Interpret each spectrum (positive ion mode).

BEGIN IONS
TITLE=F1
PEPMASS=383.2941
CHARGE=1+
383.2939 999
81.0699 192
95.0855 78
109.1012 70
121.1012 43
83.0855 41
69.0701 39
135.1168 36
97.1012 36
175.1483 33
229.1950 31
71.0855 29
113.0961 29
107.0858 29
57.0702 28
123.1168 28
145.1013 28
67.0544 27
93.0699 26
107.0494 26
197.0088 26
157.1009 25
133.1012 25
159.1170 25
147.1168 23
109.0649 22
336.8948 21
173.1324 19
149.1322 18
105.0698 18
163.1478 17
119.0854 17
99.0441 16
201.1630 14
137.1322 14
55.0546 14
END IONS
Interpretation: Composition C26H39O2+; not identified further. RT = 8.0 min.
Peak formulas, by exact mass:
  383.2939 C26H39O2+ precursor
  229.1950 C17H25+
  201.1630 C15H21+
  175.1483 C13H19+
  173.1324 C13H17+
  163.1478 C12H19+
  159.1170 C12H15+
  157.1009 C12H13+
  149.1322 C11H17+
  147.1168 C11H15+
  145.1013 C11H13+
  137.1322 C10H17+
  135.1168 C10H15+
  133.1012 C10H13+
  123.1168 C9H15+
  121.1012 C9H13+
  119.0854 C9H11+
  113.0961 C7H13O+
  109.1012 C8H13+
  109.0649 C7H9O+
  107.0858 C8H11+
  107.0494 C7H7O+
  105.0698 C8H9+
  99.0441 C5H7O2+
  97.1012 C7H13+
  95.0855 C7H11+
  93.0699 C7H9+
  83.0855 C6H11+
  81.0699 C6H9+
  71.0855 C5H11+
  69.0701 C5H9+
  67.0544 C5H7+
  57.0702 C4H9+
  55.0546 C4H7+

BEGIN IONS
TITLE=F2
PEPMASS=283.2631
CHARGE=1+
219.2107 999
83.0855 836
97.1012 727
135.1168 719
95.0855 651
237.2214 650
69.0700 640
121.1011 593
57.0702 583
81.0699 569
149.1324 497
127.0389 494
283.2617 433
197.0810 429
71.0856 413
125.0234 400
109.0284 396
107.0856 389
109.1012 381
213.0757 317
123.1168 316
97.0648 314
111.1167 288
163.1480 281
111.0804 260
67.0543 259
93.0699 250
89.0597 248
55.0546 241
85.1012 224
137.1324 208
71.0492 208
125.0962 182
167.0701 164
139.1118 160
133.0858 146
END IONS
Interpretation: [M+H]+ of C18H34O2. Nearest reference: FA 18:1; the fit is partial. Belongs to fatty acid. RT = 8.0 min.
Peak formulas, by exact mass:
  283.2617 C18H35O2+ precursor
  219.2107 C16H27+
  149.1324 C11H17+
  139.1118 C9H15O+
  137.1324 C10H17+
  135.1168 C10H15+
  125.0962 C8H13O+
  123.1168 C9H15+
  121.1011 C9H13+
  111.1167 C8H15+
  111.0804 C7H11O+
  109.1012 C8H13+
  107.0856 C8H11+
  97.1012 C7H13+
  97.0648 C6H9O+
  95.0855 C7H11+
  93.0699 C7H9+
  85.1012 C6H13+
  83.0855 C6H11+
  81.0699 C6H9+
  71.0856 C5H11+
  71.0492 C4H7O+
  69.0700 C5H9+
  67.0543 C5H7+
  57.0702 C4H9+
  55.0546 C4H7+

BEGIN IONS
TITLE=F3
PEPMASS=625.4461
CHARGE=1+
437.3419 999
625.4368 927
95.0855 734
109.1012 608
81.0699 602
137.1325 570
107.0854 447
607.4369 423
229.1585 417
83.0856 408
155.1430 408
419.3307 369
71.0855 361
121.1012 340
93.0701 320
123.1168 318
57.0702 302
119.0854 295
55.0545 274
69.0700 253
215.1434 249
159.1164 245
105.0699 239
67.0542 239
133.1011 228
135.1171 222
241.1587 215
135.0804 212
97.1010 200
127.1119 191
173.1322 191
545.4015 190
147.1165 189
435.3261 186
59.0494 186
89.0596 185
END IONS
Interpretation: Unassigned. RT = 8.0 min

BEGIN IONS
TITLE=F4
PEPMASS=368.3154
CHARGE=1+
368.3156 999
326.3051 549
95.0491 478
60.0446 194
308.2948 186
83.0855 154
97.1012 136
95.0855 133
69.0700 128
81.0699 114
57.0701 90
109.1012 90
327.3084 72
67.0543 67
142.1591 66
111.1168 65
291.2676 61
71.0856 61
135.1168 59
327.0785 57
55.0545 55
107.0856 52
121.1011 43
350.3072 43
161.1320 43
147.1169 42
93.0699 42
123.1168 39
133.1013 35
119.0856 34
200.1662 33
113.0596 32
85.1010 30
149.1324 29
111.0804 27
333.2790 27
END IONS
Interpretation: Ion formula probably C22H42NO3+. RT = 8.1 min.
Peak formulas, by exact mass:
  368.3156 C22H42NO3+ precursor
  333.2790 C22H37O2+
  326.3051 C20H40NO2+
  308.2948 C20H38NO+
  291.2676 C20H35O+
  161.1320 C12H17+
  149.1324 C11H17+
  147.1169 C11H15+
  142.1591 C9H20N+
  135.1168 C10H15+
  133.1013 C10H13+
  123.1168 C9H15+
  121.1011 C9H13+
  119.0856 C9H11+
  113.0596 C6H9O2+
  111.1168 C8H15+
  111.0804 C7H11O+
  109.1012 C8H13+
  107.0856 C8H11+
  97.1012 C7H13+
  95.0855 C7H11+
  95.0491 C6H7O+
  93.0699 C7H9+
  85.1010 C6H13+
  83.0855 C6H11+
  81.0699 C6H9+
  71.0856 C5H11+
  69.0700 C5H9+
  67.0543 C5H7+
  60.0446 C2H6NO+
  57.0701 C4H9+
  55.0545 C4H7+

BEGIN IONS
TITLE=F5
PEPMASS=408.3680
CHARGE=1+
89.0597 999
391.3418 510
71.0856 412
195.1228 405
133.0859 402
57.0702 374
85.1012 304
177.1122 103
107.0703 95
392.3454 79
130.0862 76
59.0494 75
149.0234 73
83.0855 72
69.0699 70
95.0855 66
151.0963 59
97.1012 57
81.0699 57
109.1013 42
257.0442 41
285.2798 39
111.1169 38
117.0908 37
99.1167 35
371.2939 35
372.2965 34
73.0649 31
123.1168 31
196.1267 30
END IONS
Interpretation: Likely formula C22H46O5 ([M+NH4]+, ion C22H50NO5+). RT = 8.1 min.
Peak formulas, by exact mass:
  391.3418 C22H47O5+
  195.1228 C8H19O5+
  151.0963 C6H15O4+
  109.1013 C8H13+
  107.0703 C4H11O3+
  97.1012 C7H13+
  95.0855 C7H11+
  85.1012 C6H13+
  83.0855 C6H11+
  81.0699 C6H9+
  71.0856 C5H11+
  69.0699 C5H9+
  59.0494 C3H7O+
  57.0702 C4H9+
Structure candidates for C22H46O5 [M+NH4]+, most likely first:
  2-[2-[2-(2-tetradecoxyethoxy)ethoxy]ethoxy]ethanol, CCCCCCCCCCCCCCOCCOCCOCCOCCO: 0.43
  other: 0.57

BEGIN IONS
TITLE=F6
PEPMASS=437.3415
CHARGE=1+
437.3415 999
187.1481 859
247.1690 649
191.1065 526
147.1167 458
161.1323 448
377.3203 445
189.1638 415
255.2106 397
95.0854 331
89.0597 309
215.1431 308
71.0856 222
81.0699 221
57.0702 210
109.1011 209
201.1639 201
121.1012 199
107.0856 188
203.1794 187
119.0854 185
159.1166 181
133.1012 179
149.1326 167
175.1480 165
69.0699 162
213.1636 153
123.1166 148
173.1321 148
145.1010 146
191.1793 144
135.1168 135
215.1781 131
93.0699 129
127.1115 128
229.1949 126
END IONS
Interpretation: Composition C30H45O2+; not identified further. RT = 8.1 min.
Peak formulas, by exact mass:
  437.3415 C30H45O2+ precursor
  377.3203 C28H41+
  255.2106 C19H27+
  247.1690 C16H23O2+
  229.1949 C17H25+
  215.1431 C15H19O+
  213.1636 C16H21+
  203.1794 C15H23+
  201.1639 C15H21+
  191.1793 C14H23+
  191.1065 C12H15O2+
  189.1638 C14H21+
  187.1481 C14H19+
  175.1480 C13H19+
  173.1321 C13H17+
  161.1323 C12H17+
  159.1166 C12H15+
  149.1326 C11H17+
  147.1167 C11H15+
  145.1010 C11H13+
  135.1168 C10H15+
  133.1012 C10H13+
  127.1115 C8H15O+
  123.1166 C9H15+
  121.1012 C9H13+
  119.0854 C9H11+
  109.1011 C8H13+
  107.0856 C8H11+
  95.0854 C7H11+
  93.0699 C7H9+
  81.0699 C6H9+
  71.0856 C5H11+
  69.0699 C5H9+
  57.0702 C4H9+

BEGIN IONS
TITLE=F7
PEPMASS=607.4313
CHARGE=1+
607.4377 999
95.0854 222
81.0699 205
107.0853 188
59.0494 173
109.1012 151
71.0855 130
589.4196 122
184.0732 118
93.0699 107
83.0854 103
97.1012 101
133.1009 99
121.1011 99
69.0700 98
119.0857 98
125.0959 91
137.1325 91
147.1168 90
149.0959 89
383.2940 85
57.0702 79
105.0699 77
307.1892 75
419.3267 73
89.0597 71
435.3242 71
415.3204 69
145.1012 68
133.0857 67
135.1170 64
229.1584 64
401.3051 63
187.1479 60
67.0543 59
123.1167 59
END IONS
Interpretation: Not annotated. RT = 8.1 min

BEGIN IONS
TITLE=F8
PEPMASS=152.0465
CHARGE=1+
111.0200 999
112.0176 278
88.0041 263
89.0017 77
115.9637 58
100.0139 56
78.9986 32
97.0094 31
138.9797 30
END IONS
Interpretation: Unassigned. RT = 8.2 min

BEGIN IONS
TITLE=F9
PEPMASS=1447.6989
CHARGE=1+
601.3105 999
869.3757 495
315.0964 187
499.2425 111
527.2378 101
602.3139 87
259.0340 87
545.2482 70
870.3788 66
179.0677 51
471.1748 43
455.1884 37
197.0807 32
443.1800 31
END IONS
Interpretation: No confident match or formula. RT = 8.2 min

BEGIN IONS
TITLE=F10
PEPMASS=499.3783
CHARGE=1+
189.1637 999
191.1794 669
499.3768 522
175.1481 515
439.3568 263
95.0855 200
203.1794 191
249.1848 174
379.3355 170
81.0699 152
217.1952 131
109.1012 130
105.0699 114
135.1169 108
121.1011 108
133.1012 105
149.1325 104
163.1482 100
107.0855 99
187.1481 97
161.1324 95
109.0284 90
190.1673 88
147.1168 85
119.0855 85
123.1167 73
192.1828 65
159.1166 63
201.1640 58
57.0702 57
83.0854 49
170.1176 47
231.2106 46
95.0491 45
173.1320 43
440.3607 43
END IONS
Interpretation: Composition C32H51O4+; not identified further. Likely class: Prenol lipids. RT = 8.3 min.
Peak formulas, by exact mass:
  499.3768 C32H51O4+ precursor
  439.3568 C30H47O2+
  379.3355 C28H43+
  249.1848 C16H25O2+
  231.2106 C17H27+
  217.1952 C16H25+
  203.1794 C15H23+
  201.1640 C15H21+
  191.1794 C14H23+
  189.1637 C14H21+
  187.1481 C14H19+
  175.1481 C13H19+
  173.1320 C13H17+
  163.1482 C12H19+
  161.1324 C12H17+
  159.1166 C12H15+
  149.1325 C11H17+
  147.1168 C11H15+
  135.1169 C10H15+
  133.1012 C10H13+
  123.1167 C9H15+
  121.1011 C9H13+
  119.0855 C9H11+
  109.1012 C8H13+
  109.0284 C6H5O2+
  107.0855 C8H11+
  105.0699 C8H9+
  95.0855 C7H11+
  95.0491 C6H7O+
  83.0854 C6H11+
  81.0699 C6H9+
  57.0702 C4H9+

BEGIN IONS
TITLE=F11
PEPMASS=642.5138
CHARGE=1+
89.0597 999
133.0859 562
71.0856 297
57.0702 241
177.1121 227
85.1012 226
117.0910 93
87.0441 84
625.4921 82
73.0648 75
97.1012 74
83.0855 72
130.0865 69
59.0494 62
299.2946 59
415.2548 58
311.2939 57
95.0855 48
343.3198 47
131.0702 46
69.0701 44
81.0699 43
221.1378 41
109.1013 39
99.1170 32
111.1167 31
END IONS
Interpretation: Composition C33H72NO10+; not identified further. Likely class: Organooxygen compounds. RT = 8.4 min.
Peak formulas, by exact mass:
  415.2548 C18H39O10+
  343.3198 C21H43O3+
  311.2939 C20H39O2+
  299.2946 C19H39O2+
  221.1378 C10H21O5+
  177.1121 C8H17O4+
  133.0859 C6H13O3+
  131.0702 C6H11O3+
  117.0910 C6H13O2+
  97.1012 C7H13+
  95.0855 C7H11+
  89.0597 C4H9O2+
  87.0441 C4H7O2+
  85.1012 C6H13+
  83.0855 C6H11+
  81.0699 C6H9+
  73.0648 C4H9O+
  71.0856 C5H11+
  69.0701 C5H9+
  59.0494 C3H7O+
  57.0702 C4H9+

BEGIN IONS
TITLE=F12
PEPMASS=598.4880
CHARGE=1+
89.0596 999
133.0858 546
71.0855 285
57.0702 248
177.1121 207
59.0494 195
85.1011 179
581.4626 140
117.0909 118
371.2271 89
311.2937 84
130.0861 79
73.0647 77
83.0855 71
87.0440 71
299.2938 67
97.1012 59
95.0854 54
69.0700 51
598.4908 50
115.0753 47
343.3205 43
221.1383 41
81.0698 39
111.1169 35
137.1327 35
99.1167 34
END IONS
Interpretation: Composition C31H68NO9+; not identified further. Likely class: Organooxygen compounds. RT = 8.4 min.
Peak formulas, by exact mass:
  598.4908 C31H68NO9+ precursor
  581.4626 C31H65O9+
  371.2271 C16H35O9+
  311.2937 C20H39O2+
  299.2938 C19H39O2+
  117.0909 C6H13O2+
  115.0753 C6H11O2+
  97.1012 C7H13+
  95.0854 C7H11+
  87.0440 C4H7O2+
  85.1011 C6H13+
  83.0855 C6H11+
  73.0647 C4H9O+
  71.0855 C5H11+
  69.0700 C5H9+
  59.0494 C3H7O+
  57.0702 C4H9+

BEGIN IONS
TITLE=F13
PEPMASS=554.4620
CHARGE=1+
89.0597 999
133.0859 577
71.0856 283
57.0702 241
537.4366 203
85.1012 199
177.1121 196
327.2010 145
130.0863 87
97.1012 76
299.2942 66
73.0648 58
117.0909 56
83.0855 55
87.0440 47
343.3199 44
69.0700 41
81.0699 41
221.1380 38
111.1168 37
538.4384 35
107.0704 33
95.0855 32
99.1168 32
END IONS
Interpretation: Composition C29H64NO8+; not identified further. Likely class: Organooxygen compounds. RT = 8.4 min.
Peak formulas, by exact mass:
  537.4366 C29H61O8+
  327.2010 C14H31O8+
  299.2942 C19H39O2+
  117.0909 C6H13O2+
  97.1012 C7H13+
  87.0440 C4H7O2+
  85.1012 C6H13+
  83.0855 C6H11+
  81.0699 C6H9+
  73.0648 C4H9O+
  71.0856 C5H11+
  69.0700 C5H9+
  57.0702 C4H9+

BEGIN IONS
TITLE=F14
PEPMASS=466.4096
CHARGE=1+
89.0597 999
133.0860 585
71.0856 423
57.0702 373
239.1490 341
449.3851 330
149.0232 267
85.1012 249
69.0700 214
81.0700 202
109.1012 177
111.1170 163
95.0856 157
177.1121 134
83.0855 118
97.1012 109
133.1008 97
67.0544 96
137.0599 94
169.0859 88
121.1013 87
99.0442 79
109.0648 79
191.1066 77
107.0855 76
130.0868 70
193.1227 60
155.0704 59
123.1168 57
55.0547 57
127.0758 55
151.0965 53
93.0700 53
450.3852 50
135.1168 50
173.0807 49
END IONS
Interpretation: Likely formula C25H52O6 ([M+NH4]+, ion C25H56NO6+). RT = 8.5 min.
Peak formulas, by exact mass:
  239.1490 C10H23O6+
  193.1227 C12H17O2+
  173.0807 C8H13O4+
  169.0859 C9H13O3+
  155.0704 C8H11O3+
  151.0965 C6H15O4+
  137.0599 C8H9O2+
  135.1168 C10H15+
  133.1008 C10H13+
  127.0758 C7H11O2+
  123.1168 C9H15+
  121.1013 C9H13+
  111.1170 C8H15+
  109.1012 C8H13+
  109.0648 C7H9O+
  107.0855 C8H11+
  99.0442 C5H7O2+
  97.1012 C7H13+
  95.0856 C7H11+
  93.0700 C7H9+
  85.1012 C6H13+
  83.0855 C6H11+
  81.0700 C6H9+
  71.0856 C5H11+
  69.0700 C5H9+
  67.0544 C5H7+
  57.0702 C4H9+
  55.0547 C4H7+
Structure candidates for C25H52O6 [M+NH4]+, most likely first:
  CCCCCCCCCCCCCCCOCCOCCOCCOCCOCCO: 0.29
  CC(C)CCCC(C)CCCC(C)CCOCCOCCOCCOCCOCCO: 0.03
  other: 0.68

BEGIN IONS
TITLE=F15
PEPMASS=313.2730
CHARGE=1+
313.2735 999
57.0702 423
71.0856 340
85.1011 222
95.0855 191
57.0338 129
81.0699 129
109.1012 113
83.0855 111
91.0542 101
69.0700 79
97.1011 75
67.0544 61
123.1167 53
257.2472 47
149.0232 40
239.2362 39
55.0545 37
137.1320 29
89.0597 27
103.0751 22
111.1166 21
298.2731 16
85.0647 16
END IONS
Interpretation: Composition C19H37O3+; not identified further. Likely class: Glycerolipids. RT = 8.5 min.
Peak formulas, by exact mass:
  313.2735 C19H37O3+ precursor
  257.2472 C16H33O2+
  239.2362 C16H31O+
  137.1320 C10H17+
  123.1167 C9H15+
  111.1166 C8H15+
  109.1012 C8H13+
  103.0751 C5H11O2+
  97.1011 C7H13+
  95.0855 C7H11+
  91.0542 C7H7+
  85.1011 C6H13+
  83.0855 C6H11+
  81.0699 C6H9+
  71.0856 C5H11+
  69.0700 C5H9+
  67.0544 C5H7+
  57.0702 C4H9+
  57.0338 C3H5O+
  55.0545 C4H7+

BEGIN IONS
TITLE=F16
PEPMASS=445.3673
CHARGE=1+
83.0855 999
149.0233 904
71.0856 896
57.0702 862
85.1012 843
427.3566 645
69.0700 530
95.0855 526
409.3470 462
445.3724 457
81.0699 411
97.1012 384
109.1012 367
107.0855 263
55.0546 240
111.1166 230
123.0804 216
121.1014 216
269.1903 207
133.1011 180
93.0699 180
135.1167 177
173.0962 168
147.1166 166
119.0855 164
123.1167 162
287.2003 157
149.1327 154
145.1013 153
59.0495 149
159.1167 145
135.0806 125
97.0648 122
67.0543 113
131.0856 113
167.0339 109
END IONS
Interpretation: Likely formula C29H48O3 ([M+H]+, ion C29H49O3+). Likely class: Steroids and steroid derivatives. RT = 8.6 min.
Peak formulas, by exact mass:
  445.3724 C29H49O3+ precursor
  427.3566 C29H47O2+
  409.3470 C29H45O+
  287.2003 C19H27O2+
  173.0962 C12H13O+
  159.1167 C12H15+
  149.1327 C11H17+
  149.0233 C8H5O3+
  147.1166 C11H15+
  145.1013 C11H13+
  135.1167 C10H15+
  135.0806 C9H11O+
  133.1011 C10H13+
  131.0856 C10H11+
  123.1167 C9H15+
  123.0804 C8H11O+
  121.1014 C9H13+
  119.0855 C9H11+
  111.1166 C8H15+
  109.1012 C8H13+
  107.0855 C8H11+
  97.1012 C7H13+
  97.0648 C6H9O+
  95.0855 C7H11+
  93.0699 C7H9+
  85.1012 C6H13+
  83.0855 C6H11+
  81.0699 C6H9+
  71.0856 C5H11+
  69.0700 C5H9+
  67.0543 C5H7+
  59.0495 C3H7O+
  57.0702 C4H9+
  55.0546 C4H7+

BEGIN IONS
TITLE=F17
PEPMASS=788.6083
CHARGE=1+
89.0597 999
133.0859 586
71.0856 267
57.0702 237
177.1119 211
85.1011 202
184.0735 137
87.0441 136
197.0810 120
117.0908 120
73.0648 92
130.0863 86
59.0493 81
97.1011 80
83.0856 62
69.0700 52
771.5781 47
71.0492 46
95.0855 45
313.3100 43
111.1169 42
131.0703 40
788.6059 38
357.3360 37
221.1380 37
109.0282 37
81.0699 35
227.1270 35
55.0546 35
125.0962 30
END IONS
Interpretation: Likely formula C40H82O13 ([M+NH4]+, ion C40H86NO13+). Likely class: Organooxygen compounds. RT = 8.6 min.
Peak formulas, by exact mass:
  788.6059 C40H86NO13+ precursor
  313.3100 C20H41O2+
  197.0810 C10H13O4+
  184.0735 C9H12O4+•
  177.1119 C8H17O4+
  133.0859 C6H13O3+
  117.0908 C6H13O2+
  111.1169 C8H15+
  97.1011 C7H13+
  95.0855 C7H11+
  89.0597 C4H9O2+
  87.0441 C4H7O2+
  85.1011 C6H13+
  83.0856 C6H11+
  73.0648 C4H9O+
  71.0856 C5H11+
  71.0492 C4H7O+
  69.0700 C5H9+
  59.0493 C3H7O+
  57.0702 C4H9+
Structure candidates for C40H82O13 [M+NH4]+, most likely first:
  CCCCCCCCCCCCCCCCOCCOCCOCCOCCOCCOCCOCCOCCOCCOCCOCCOCCO: 0.30
  other: 0.70

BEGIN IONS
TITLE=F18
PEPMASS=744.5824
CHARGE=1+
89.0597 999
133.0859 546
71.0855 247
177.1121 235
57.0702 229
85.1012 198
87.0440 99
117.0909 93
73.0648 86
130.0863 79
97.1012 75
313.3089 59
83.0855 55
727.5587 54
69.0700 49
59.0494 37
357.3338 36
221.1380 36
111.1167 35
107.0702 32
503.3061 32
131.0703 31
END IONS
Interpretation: Likely formula C38H78O12 ([M+NH4]+, ion C38H82NO12+). Likely class: Organooxygen compounds. RT = 8.6 min.
Peak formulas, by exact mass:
  727.5587 C38H79O12+
  313.3089 C20H41O2+
  177.1121 C8H17O4+
  133.0859 C6H13O3+
  117.0909 C6H13O2+
  97.1012 C7H13+
  89.0597 C4H9O2+
  87.0440 C4H7O2+
  85.1012 C6H13+
  83.0855 C6H11+
  73.0648 C4H9O+
  71.0855 C5H11+
  69.0700 C5H9+
  57.0702 C4H9+
Structure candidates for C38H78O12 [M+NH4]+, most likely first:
  CCCCCCCCCCCCCCCCOCCOCCOCCOCCOCCOCCOCCOCCOCCOCCOCCO: 0.44
  other: 0.56

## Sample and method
Source given for the study: built environment
Acquired on: Q Exactive
Sample metadata: surface location: flag; method: C18 positive ESI Q Exactive Plus; setting: office building; material: metal surface swab; extract: 50% ethanol
Title: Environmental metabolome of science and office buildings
Tags: built environment
Repository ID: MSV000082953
